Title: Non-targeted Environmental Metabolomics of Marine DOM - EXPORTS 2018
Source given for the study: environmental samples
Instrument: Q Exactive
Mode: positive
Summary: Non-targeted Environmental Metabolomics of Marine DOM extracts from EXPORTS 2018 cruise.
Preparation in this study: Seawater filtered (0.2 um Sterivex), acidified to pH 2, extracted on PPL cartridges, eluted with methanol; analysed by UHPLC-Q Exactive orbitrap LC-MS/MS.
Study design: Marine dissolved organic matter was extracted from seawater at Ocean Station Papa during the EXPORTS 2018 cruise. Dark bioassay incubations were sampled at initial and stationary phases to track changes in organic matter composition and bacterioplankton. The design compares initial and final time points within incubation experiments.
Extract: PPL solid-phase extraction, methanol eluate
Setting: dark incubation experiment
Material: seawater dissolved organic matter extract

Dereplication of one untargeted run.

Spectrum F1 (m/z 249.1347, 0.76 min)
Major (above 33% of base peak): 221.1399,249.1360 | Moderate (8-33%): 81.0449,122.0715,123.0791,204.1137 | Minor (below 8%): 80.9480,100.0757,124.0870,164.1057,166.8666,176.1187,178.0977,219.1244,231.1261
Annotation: Ion C12H17N4O2+, likely [M+H]+ of C12H16N4O2; structure open. Class: Diazines. (p = 0.85).
Peak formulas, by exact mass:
81.0449 = C4H5N2+
100.0757 = C5H10NO+
122.0715 = C6H8N3+
123.0791 = C6H9N3+•
124.0870 = C6H10N3+
176.1187 = C10H14N3+ (loss of C2H3NO2)
178.0977 = C9H12N3O+ (loss of C3H5NO)
204.1137 = C11H14N3O+ (loss of CH3NO)
219.1244 = C11H15N4O+ (loss of CH2O)
249.1360 = C12H17N4O2+ (precursor)
Chance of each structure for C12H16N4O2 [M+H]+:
CC(=CC=CO)N(C=O)Cc1cnc(C)nc1N (in silico) (13%)
other (87%)

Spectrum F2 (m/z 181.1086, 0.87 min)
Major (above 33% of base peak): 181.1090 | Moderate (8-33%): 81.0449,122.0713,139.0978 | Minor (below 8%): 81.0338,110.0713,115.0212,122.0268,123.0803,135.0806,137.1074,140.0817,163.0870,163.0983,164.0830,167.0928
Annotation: Composition C8H13N4O+; not identified further. (p = 1.00).
Peak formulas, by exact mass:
81.0338 = C5H5O+
81.0449 = C4H5N2+
110.0713 = C5H8N3+ (loss of C3H5NO)
122.0713 = C6H8N3+ (loss of C2H5NO)
139.0978 = C6H11N4+ (loss of C2H2O)
140.0817 = C6H10N3O+ (loss of C2H3N)
163.0983 = C8H11N4+ (loss of H2O)
167.0928 = C7H11N4O+ (loss of CH2)
181.1090 = C8H13N4O+ (precursor)

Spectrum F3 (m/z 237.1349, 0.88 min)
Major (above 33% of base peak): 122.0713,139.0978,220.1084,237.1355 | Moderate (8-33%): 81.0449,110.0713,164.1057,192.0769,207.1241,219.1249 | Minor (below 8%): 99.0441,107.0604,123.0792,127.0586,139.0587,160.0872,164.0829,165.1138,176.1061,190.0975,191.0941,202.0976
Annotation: Composition C11H17N4O2+; not identified further. This ion alone may not settle the call. (p = 0.97).
Peak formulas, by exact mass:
81.0449 = C4H5N2+
99.0441 = C5H7O2+
107.0604 = C6H7N2+
110.0713 = C5H8N3+
122.0713 = C6H8N3+
123.0792 = C6H9N3+•
139.0978 = C6H11N4+ (loss of C5H6O2)
160.0872 = C9H10N3+ (loss of C2H7NO2)
164.0829 = C8H10N3O+ (loss of C3H7NO)
164.1057 = C8H12N4+•
165.1138 = C8H13N4+ (loss of C3H4O2)
190.0975 = C10H12N3O+ (loss of CH5NO)
192.0769 = C9H10N3O2+ (loss of C2H7N)
202.0976 = C11H12N3O+ (loss of H2O + NH3)
207.1241 = C10H15N4O+ (loss of CH2O)
219.1249 = C11H15N4O+ (loss of H2O)
220.1084 = C11H14N3O2+ (loss of NH3)
237.1355 = C11H17N4O2+ (precursor)
